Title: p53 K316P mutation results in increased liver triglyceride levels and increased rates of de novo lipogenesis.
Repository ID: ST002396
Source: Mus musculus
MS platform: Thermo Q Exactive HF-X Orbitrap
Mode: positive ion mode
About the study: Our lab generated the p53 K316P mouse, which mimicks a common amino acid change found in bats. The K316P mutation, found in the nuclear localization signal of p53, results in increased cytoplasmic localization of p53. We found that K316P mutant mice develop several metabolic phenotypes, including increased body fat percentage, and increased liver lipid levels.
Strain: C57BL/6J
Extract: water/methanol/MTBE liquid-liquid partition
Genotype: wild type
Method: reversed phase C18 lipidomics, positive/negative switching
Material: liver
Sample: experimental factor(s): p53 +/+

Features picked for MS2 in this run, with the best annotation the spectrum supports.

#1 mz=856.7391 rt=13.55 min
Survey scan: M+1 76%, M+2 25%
peak 67.055 / 488 = C5H7+
peak 81.071 / 810 = C6H9+
peak 83.086 / 324 = C6H11+
peak 95.086 / 755 = C7H11+
peak 109.102 / 521 = C8H13+
peak 559.472 / 999 = C36H63O4+
peak 561.486 / 306
peak 573.485 / 352
peak 585.486 / 276
peak 599.500 / 349
Assignment: Best ion formula, uncertain: C54H98NO6+.

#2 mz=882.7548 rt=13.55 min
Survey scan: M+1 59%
peak 67.055 / 512 = C5H7+
peak 69.070 / 181 = C5H9+
peak 81.070 / 640 = C6H9+
peak 95.086 / 550 = C7H11+
peak 107.086 / 195 = C8H11+
peak 109.101 / 235 = C8H13+
peak 121.101 / 159 = C9H13+
peak 123.117 / 188 = C9H15+
peak 585.488 / 999 = C38H65O4+
peak 599.503 / 541 = C39H67O4+
Assignment: [M+NH4]+ of TG 53:6, C56H96O6 (rule-based lipid annotation). Sum composition; the individual chains are not resolved.

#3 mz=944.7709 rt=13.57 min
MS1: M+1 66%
peak 67.055 / 694 = C5H7+
peak 79.055 / 487 = C6H7+
peak 81.070 / 999 = C6H9+
peak 91.055 / 526 = C7H7+
peak 93.070 / 514 = C7H9+
peak 95.086 / 825 = C7H11+
peak 107.086 / 386 = C8H11+
peak 119.086 / 409 = C9H11+
peak 131.086 / 382 = C10H11+
peak 599.501 / 732
Assignment: The ion is C61H102NO6+. Likely class: Glycerolipids. (p = 1.00)

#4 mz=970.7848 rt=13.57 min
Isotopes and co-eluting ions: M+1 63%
peak 79.055 / 448 = C6H7+
peak 81.070 / 820 = C6H9+
peak 91.055 / 554 = C7H7+
peak 93.070 / 593 = C7H9+
peak 95.086 / 604 = C7H11+
peak 107.086 / 374 = C8H11+
peak 119.086 / 397 = C9H11+
peak 121.102 / 412 = C9H13+
peak 131.086 / 367 = C10H11+
peak 625.519 / 999 = C41H69O4+
Assignment: Best ion formula, uncertain: C63H104NO6+.

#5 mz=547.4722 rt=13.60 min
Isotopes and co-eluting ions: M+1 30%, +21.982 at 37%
peak 57.071 / 538 = C4H9+
peak 67.055 / 549 = C5H7+
peak 69.070 / 348 = C5H9+
peak 71.086 / 426 = C5H11+
peak 81.070 / 789 = C6H9+
peak 83.086 / 300 = C6H11+
peak 85.102 / 287 = C6H13+
peak 95.086 / 859 = C7H11+
peak 109.102 / 472 = C8H13+
peak 547.472 / 999 = C35H63O4+ precursor
Assignment: The ion is C35H63O4+. Likely class: Glycerolipids. (p = 0.99)

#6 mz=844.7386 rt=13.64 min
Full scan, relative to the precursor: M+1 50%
peak 67.055 / 189 = C5H7+
peak 81.070 / 277 = C6H9+
peak 83.086 / 168 = C6H11+
peak 95.086 / 304 = C7H11+
peak 109.102 / 172 = C8H13+
peak 121.101 / 176 = C9H13+
peak 135.117 / 139 = C10H15+
peak 237.221 / 131 = C16H29O+
peak 547.473 / 583 = C35H63O4+
peak 573.488 / 999 = C37H65O4+
Assignment: [M+NH4]+ of TG 50:4, C53H94O6 (rule-based lipid annotation).

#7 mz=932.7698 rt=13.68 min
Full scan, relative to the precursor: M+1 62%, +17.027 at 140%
peak 67.055 / 720 = C5H7+
peak 79.055 / 331 = C6H7+
peak 81.070 / 881 = C6H9+
peak 91.055 / 339 = C7H7+
peak 93.070 / 419 = C7H9+
peak 95.086 / 841 = C7H11+
peak 105.070 / 331 = C8H9+
peak 109.101 / 388 = C8H13+
peak 135.117 / 295 = C10H15+
peak 587.504 / 999 = C38H67O4+
Assignment: Ion C60H102NO6+, likely [M+NH4]+ of C60H98O6; structure open. Likely class: Glycerolipids. (p = 0.97)

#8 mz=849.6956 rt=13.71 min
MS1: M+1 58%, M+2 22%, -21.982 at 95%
peak 67.055 / 53 = C5H7+
peak 81.071 / 90 = C6H9+
peak 95.086 / 77 = C7H11+
peak 302.208 / 49
peak 547.473 / 117
peak 569.455 / 201 = C35H62NaO4+
peak 595.470 / 36 = C37H64NaO4+
peak 599.503 / 72
peak 621.486 / 115 = C39H66NaO4+
peak 849.694 / 999 = C53H94NaO6+ precursor
Assignment: Best ion formula, uncertain: C53H94NaO6+.

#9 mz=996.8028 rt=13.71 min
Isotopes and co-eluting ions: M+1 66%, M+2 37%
peak 79.055 / 612 = C6H7+
peak 81.070 / 999 = C6H9+
peak 91.055 / 601 = C7H7+
peak 93.070 / 817 = C7H9+
peak 95.086 / 629 = C7H11+
peak 105.070 / 496 = C8H9+
peak 109.101 / 563 = C8H13+
peak 119.086 / 514 = C9H11+
peak 145.101 / 482 = C11H13+
peak 651.533 / 988
Assignment: The ion is C65H106NO6+. Likely class: Glycerolipids. (p = 1.00)

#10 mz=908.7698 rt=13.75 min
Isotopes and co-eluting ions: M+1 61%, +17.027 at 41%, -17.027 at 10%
peak 67.055 / 670 = C5H7+
peak 81.070 / 999 = C6H9+
peak 91.055 / 443 = C7H7+
peak 93.070 / 452 = C7H9+
peak 95.086 / 999 = C7H11+
peak 109.101 / 452 = C8H13+
peak 121.101 / 471 = C9H13+
peak 561.487 / 679
peak 587.502 / 816
peak 611.500 / 613
Assignment: The ion is C58H102NO6+. Likely class: Glycerolipids. (p = 0.99)

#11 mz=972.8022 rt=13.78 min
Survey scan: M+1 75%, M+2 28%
peak 79.055 / 414 = C6H7+
peak 81.070 / 999 = C6H9+
peak 91.055 / 560 = C7H7+
peak 93.070 / 513 = C7H9+
peak 95.086 / 798 = C7H11+
peak 109.101 / 343 = C8H13+
peak 119.086 / 426 = C9H11+
peak 121.102 / 413 = C9H13+
peak 131.086 / 335 = C10H11+
peak 651.536 / 455 = C43H71O4+
Assignment: The ion is C63H106NO6+. Likely class: Glycerolipids. (p = 1.00)

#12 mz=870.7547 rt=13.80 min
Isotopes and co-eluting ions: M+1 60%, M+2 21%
peak 67.055 / 696 = C5H7+
peak 81.071 / 799 = C6H9+
peak 83.086 / 339 = C6H11+
peak 93.070 / 357 = C7H9+
peak 95.086 / 817 = C7H11+
peak 109.102 / 462 = C8H13+
peak 123.117 / 331 = C9H15+
peak 573.486 / 999
peak 575.504 / 959 = C37H67O4+
peak 597.491 / 578 = C39H65O4+
Assignment: Lipid: TG 52:5 (C55H96O6, [M+NH4]+).

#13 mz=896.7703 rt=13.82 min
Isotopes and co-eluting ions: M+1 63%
peak 67.055 / 471 = C5H7+
peak 69.070 / 274 = C5H9+
peak 81.070 / 650 = C6H9+
peak 93.070 / 294 = C7H9+
peak 95.086 / 694 = C7H11+
peak 109.102 / 421 = C8H13+
peak 121.101 / 276 = C9H13+
peak 597.489 / 391 = C39H65O4+
peak 599.503 / 999
peak 601.518 / 473
Assignment: [M+NH4]+ of TG 54:6, C57H98O6 (rule-based lipid annotation).

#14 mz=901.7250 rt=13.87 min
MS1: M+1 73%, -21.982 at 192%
peak 67.055 / 34 = C5H7+
peak 81.070 / 53 = C6H9+
peak 95.086 / 58 = C7H11+
peak 109.101 / 36 = C8H13+
peak 121.101 / 33 = C9H13+
peak 599.501 / 84 = C37H68NaO4+
peak 619.475 / 72 = C41H63O4+
peak 621.485 / 137 = C39H66NaO4+
peak 623.501 / 80 = C39H68NaO4+
peak 901.725 / 999 = C57H98NaO6+ precursor
Assignment: Ion C57H98NaO6+, likely [M+Na]+ of C57H98O6; structure open. Likely class: Glycerolipids. (p = 0.91)

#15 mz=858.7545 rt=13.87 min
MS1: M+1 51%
peak 67.055 / 225 = C5H7+
peak 69.071 / 163 = C5H9+
peak 71.086 / 135 = C5H11+
peak 81.070 / 444 = C6H9+
peak 83.086 / 171 = C6H11+
peak 95.086 / 441 = C7H11+
peak 109.101 / 218 = C8H13+
peak 561.488 / 999 = C36H65O4+
peak 587.505 / 136 = C38H67O4+
peak 599.503 / 380 = C39H67O4+
Assignment: Lipid: TG 51:4 (C54H96O6, [M+NH4]+).

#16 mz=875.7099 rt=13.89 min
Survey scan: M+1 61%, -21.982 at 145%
peak 60.998 / 36
peak 81.070 / 67 = C6H9+
peak 93.071 / 49 = C7H9+
peak 95.086 / 56 = C7H11+
peak 573.487 / 35
peak 575.504 / 67
peak 595.474 / 105
peak 597.486 / 169 = C37H66NaO4+
peak 619.470 / 140 = C39H64NaO4+
peak 875.710 / 999 = C55H96NaO6+ precursor
Assignment: Ion C55H96NaO6+, likely [M+Na]+ of C55H96O6; structure open. Likely class: Glycerolipids. (p = 0.96)

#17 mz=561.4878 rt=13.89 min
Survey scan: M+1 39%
peak 57.071 / 539 = C4H9+
peak 67.055 / 512 = C5H7+
peak 69.071 / 310 = C5H9+
peak 71.086 / 435 = C5H11+
peak 81.070 / 739 = C6H9+
peak 83.086 / 333 = C6H11+
peak 95.086 / 826 = C7H11+
peak 109.101 / 453 = C8H13+
peak 123.117 / 286 = C9H15+
peak 561.488 / 999 = C36H65O4+ precursor
Assignment: The ion is C36H65O4+. (p = 1.00)

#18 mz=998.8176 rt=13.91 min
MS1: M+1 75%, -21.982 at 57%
peak 79.055 / 631 = C6H7+
peak 81.071 / 999 = C6H9+
peak 91.055 / 761 = C7H7+
peak 93.070 / 637 = C7H9+
peak 95.086 / 880 = C7H11+
peak 105.070 / 614 = C8H9+
peak 119.086 / 517 = C9H11+
peak 121.102 / 629 = C9H13+
peak 131.086 / 512 = C10H11+
peak 653.551 / 603 = C43H73O4+
Assignment: Level 3: TG 62:11 | C65H104O6 | [M+NH4]+. Only the total of carbons and double bonds is known.

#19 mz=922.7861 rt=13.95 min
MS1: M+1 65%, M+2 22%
peak 67.055 / 738 = C5H7+
peak 79.055 / 428 = C6H7+
peak 81.070 / 853 = C6H9+
peak 91.055 / 489 = C7H7+
peak 93.071 / 447 = C7H9+
peak 95.086 / 999 = C7H11+
peak 109.102 / 441 = C8H13+
peak 119.086 / 464 = C9H11+
peak 601.520 / 687 = C39H69O4+
peak 625.516 / 445
Assignment: Lipid: TG 56:7 (C59H100O6, [M+NH4]+). Sum composition; the individual chains are not resolved.

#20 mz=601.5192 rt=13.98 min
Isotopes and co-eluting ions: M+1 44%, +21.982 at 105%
peak 67.055 / 694 = C5H7+
peak 69.071 / 476 = C5H9+
peak 81.070 / 839 = C6H9+
peak 83.086 / 442 = C6H11+
peak 93.070 / 269 = C7H9+
peak 95.086 / 921 = C7H11+
peak 109.102 / 498 = C8H13+
peak 121.101 / 336 = C9H13+
peak 135.117 / 280 = C10H15+
peak 601.519 / 999 = C39H69O4+ precursor
Assignment: The ion is C39H69O4+. Likely class: Glycerolipids. (p = 0.99)

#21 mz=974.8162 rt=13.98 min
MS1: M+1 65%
peak 79.055 / 437 = C6H7+
peak 81.070 / 999 = C6H9+
peak 91.055 / 558 = C7H7+
peak 93.070 / 690 = C7H9+
peak 95.086 / 808 = C7H11+
peak 107.086 / 379 = C8H11+
peak 109.101 / 405 = C8H13+
peak 121.101 / 490 = C9H13+
peak 601.521 / 462 = C39H69O4+
peak 677.549 / 516
Assignment: [M+NH4]+ of TG 60:9, C63H104O6 (rule-based lipid annotation). Sum composition; the individual chains are not resolved.

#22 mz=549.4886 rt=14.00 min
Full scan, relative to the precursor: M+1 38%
peak 57.071 / 470 = C4H9+
peak 67.055 / 324 = C5H7+
peak 69.071 / 353 = C5H9+
peak 71.086 / 411 = C5H11+
peak 81.071 / 468 = C6H9+
peak 83.086 / 408 = C6H11+
peak 95.086 / 599 = C7H11+
peak 97.102 / 299 = C7H13+
peak 109.102 / 340 = C8H13+
peak 549.488 / 999 = C35H65O4+ precursor
Assignment: The ion is C35H65O4+. Likely class: Glycerolipids. (p = 1.00)

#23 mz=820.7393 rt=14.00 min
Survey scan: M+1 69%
peak 57.071 / 287 = C4H9+
peak 67.055 / 271 = C5H7+
peak 81.071 / 381 = C6H9+
peak 83.086 / 270 = C6H11+
peak 95.086 / 436 = C7H11+
peak 109.102 / 307 = C8H13+
peak 521.458 / 555 = C33H61O4+
peak 547.473 / 587 = C35H63O4+
peak 549.489 / 999 = C35H65O4+
peak 575.505 / 441 = C37H67O4+
Assignment: Lipid: TG 48:2 (C51H94O6, [M+NH4]+). Sum composition; the individual chains are not resolved.

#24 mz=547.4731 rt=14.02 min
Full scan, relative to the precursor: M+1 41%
peak 57.071 / 584 = C4H9+
peak 67.055 / 582 = C5H7+
peak 69.071 / 350 = C5H9+
peak 71.086 / 529 = C5H11+
peak 81.071 / 882 = C6H9+
peak 83.086 / 309 = C6H11+
peak 95.086 / 983 = C7H11+
peak 109.102 / 457 = C8H13+
peak 123.117 / 308 = C9H15+
peak 547.473 / 999 = C35H63O4+ precursor
Assignment: The ion is C35H63O4+. Likely class: Glycerolipids. (p = 0.99)

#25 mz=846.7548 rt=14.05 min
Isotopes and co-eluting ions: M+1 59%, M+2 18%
peak 67.055 / 336 = C5H7+
peak 81.071 / 482 = C6H9+
peak 95.086 / 758 = C7H11+
peak 109.102 / 410 = C8H13+
peak 214.756 / 341
peak 214.776 / 547
peak 547.476 / 330 = C35H63O4+
peak 549.491 / 886 = C35H65O4+
peak 573.490 / 683 = C37H65O4+
peak 575.505 / 999 = C37H67O4+
Assignment: [M+NH4]+ of TG 50:3, C53H96O6 (rule-based lipid annotation).

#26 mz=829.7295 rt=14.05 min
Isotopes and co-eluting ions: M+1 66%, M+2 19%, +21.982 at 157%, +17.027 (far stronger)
peak 67.055 / 667 = C5H7+
peak 71.086 / 477 = C5H11+
peak 81.071 / 825 = C6H9+
peak 83.086 / 531 = C6H11+
peak 95.086 / 999 = C7H11+
peak 97.102 / 418 = C7H13+
peak 109.102 / 619 = C8H13+
peak 123.118 / 394 = C9H15+
peak 573.488 / 470 = C37H65O4+
peak 829.732 / 477 = C53H97O6+ precursor
Assignment: Best ion formula, uncertain: C53H97O6+.

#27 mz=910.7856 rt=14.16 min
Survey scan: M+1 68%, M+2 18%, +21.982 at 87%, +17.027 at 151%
peak 67.055 / 645 = C5H7+
peak 69.070 / 302 = C5H9+
peak 81.070 / 739 = C6H9+
peak 91.055 / 292 = C7H7+
peak 95.086 / 735 = C7H11+
peak 109.101 / 365 = C8H13+
peak 119.086 / 329 = C9H11+
peak 121.101 / 379 = C9H13+
peak 203.180 / 279 = C15H23+
peak 589.521 / 999 = C38H69O4+
Assignment: Ion C58H104NO6+, likely [M+NH4]+ of C58H100O6; structure open. Likely class: Glycerolipids. (p = 0.93)

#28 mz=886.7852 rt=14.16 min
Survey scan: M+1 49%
peak 67.055 / 358 = C5H7+
peak 69.071 / 198 = C5H9+
peak 81.070 / 478 = C6H9+
peak 83.086 / 235 = C6H11+
peak 95.086 / 542 = C7H11+
peak 109.102 / 277 = C8H13+
peak 587.505 / 403 = C38H67O4+
peak 589.520 / 999 = C38H69O4+
peak 599.499 / 353
peak 601.522 / 359 = C39H69O4+
Assignment: triacylglycerol; TG 53:4; C56H100O6; [M+NH4]+. Only the total of carbons and double bonds is known.

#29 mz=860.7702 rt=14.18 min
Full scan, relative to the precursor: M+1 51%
peak 67.055 / 384 = C5H7+
peak 81.070 / 668 = C6H9+
peak 83.086 / 346 = C6H11+
peak 95.086 / 745 = C7H11+
peak 109.101 / 350 = C8H13+
peak 561.488 / 734 = C36H65O4+
peak 563.503 / 999 = C36H67O4+
peak 575.503 / 554 = C37H67O4+
peak 587.505 / 460 = C38H67O4+
peak 601.518 / 527
Assignment: [M+NH4]+ of TG 51:3, C54H98O6 (rule-based lipid annotation). Sum composition; the individual chains are not resolved.

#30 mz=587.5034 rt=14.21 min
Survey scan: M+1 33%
peak 67.055 / 761 = C5H7+
peak 69.071 / 531 = C5H9+
peak 81.070 / 999 = C6H9+
peak 83.086 / 480 = C6H11+
peak 95.086 / 990 = C7H11+
peak 97.102 / 326 = C7H13+
peak 109.101 / 442 = C8H13+
peak 121.101 / 396 = C9H13+
peak 135.117 / 350 = C10H15+
peak 587.504 / 950 = C38H67O4+ precursor
Assignment: The ion is C38H67O4+. Likely class: Glycerolipids. (p = 0.97)

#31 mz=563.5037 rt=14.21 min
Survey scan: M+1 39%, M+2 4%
peak 57.071 / 569 = C4H9+
peak 67.055 / 320 = C5H7+
peak 69.071 / 428 = C5H9+
peak 71.086 / 455 = C5H11+
peak 81.070 / 522 = C6H9+
peak 83.086 / 428 = C6H11+
peak 85.102 / 297 = C6H13+
peak 95.086 / 719 = C7H11+
peak 109.101 / 354 = C8H13+
peak 563.503 / 999 = C36H67O4+ precursor
Assignment: The ion is C36H67O4+. Likely class: Glycerolipids. (p = 0.99) Co-elutes with 29, which gives this ion as a fragment: possibly formed in the source.

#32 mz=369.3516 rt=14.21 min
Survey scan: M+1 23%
peak 81.070 / 98 = C6H9+
peak 95.086 / 136 = C7H11+
peak 109.101 / 134 = C8H13+
peak 135.117 / 161 = C10H15+
peak 147.117 / 285 = C11H15+
peak 149.132 / 93 = C11H17+
peak 161.133 / 188 = C12H17+
peak 175.148 / 93 = C13H19+
peak 215.180 / 84 = C16H23+
peak 369.352 / 999 = C27H45+ precursor
Assignment: The ion is C27H45+. Likely class: Steroids and steroid derivatives. (p = 1.00)

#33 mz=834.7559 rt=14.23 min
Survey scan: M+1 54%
peak 67.055 / 293 = C5H7+
peak 71.086 / 350 = C5H11+
peak 81.070 / 474 = C6H9+
peak 83.086 / 277 = C6H11+
peak 85.102 / 262 = C6H13+
peak 95.086 / 495 = C7H11+
peak 109.102 / 360 = C8H13+
peak 537.489 / 846 = C34H65O4+
peak 561.489 / 999 = C36H65O4+
peak 575.507 / 953 = C37H67O4+
Assignment: Lipid: TG 49:2 (C52H96O6, [M+NH4]+).

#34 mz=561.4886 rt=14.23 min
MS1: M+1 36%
peak 57.071 / 563 = C4H9+
peak 67.055 / 611 = C5H7+
peak 69.071 / 337 = C5H9+
peak 71.086 / 559 = C5H11+
peak 81.071 / 874 = C6H9+
peak 85.102 / 348 = C6H13+
peak 95.086 / 999 = C7H11+
peak 109.102 / 477 = C8H13+
peak 123.117 / 294 = C9H15+
peak 561.488 / 993 = C36H65O4+ precursor
Assignment: The ion is C36H65O4+. (p = 1.00)

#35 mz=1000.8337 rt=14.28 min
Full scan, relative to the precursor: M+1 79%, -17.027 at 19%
peak 79.055 / 582 = C6H7+
peak 81.071 / 993 = C6H9+
peak 91.055 / 929 = C7H7+
peak 93.070 / 551 = C7H9+
peak 95.086 / 976 = C7H11+
peak 105.070 / 561 = C8H9+
peak 119.086 / 595 = C9H11+
peak 131.086 / 641 = C10H11+
peak 133.101 / 728 = C10H13+
peak 655.566 / 999 = C43H75O4+
Assignment: The ion is C65H110NO6+. Likely class: Glycerolipids. (p = 0.98)

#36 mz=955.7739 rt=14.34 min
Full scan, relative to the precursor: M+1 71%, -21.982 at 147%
peak 81.070 / 34 = C6H9+
peak 83.086 / 28 = C6H11+
peak 95.086 / 38 = C7H11+
peak 109.102 / 27 = C8H13+
peak 599.501 / 49 = C37H68NaO4+
peak 651.533 / 43 = C41H72NaO4+
peak 673.515 / 63
peak 675.534 / 36 = C43H72NaO4+
peak 699.532 / 75 = C45H72NaO4+
peak 955.772 / 999 = C61H104NaO6+ precursor
Assignment: Best ion formula, uncertain: C61H104NaO6+.

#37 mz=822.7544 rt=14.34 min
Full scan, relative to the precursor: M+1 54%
peak 57.071 / 245 = C4H9+
peak 71.086 / 218 = C5H11+
peak 81.070 / 252 = C6H9+
peak 83.086 / 219 = C6H11+
peak 95.086 / 327 = C7H11+
peak 109.102 / 208 = C8H13+
peak 523.473 / 418 = C33H63O4+
peak 549.488 / 999 = C35H65O4+
peak 551.505 / 308 = C35H67O4+
peak 577.521 / 443 = C37H69O4+
Assignment: triacylglycerol; TG 48:1; C51H96O6; [M+NH4]+. Sum composition; the individual chains are not resolved.

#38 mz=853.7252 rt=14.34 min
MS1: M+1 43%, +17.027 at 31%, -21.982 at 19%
peak 81.070 / 51 = C6H9+
peak 95.086 / 73 = C7H11+
peak 109.102 / 55 = C8H13+
peak 549.488 / 97
peak 571.471 / 135 = C35H64NaO4+
peak 575.502 / 82 = C35H68NaO4+
peak 577.520 / 60
peak 597.488 / 131 = C37H66NaO4+
peak 599.502 / 79 = C37H68NaO4+
peak 853.725 / 999 = C53H98NaO6+ precursor
Assignment: Ion C53H98NaO6+, likely [M+Na]+ of C53H98O6; structure open. Likely class: Glycerolipids. (p = 0.91)
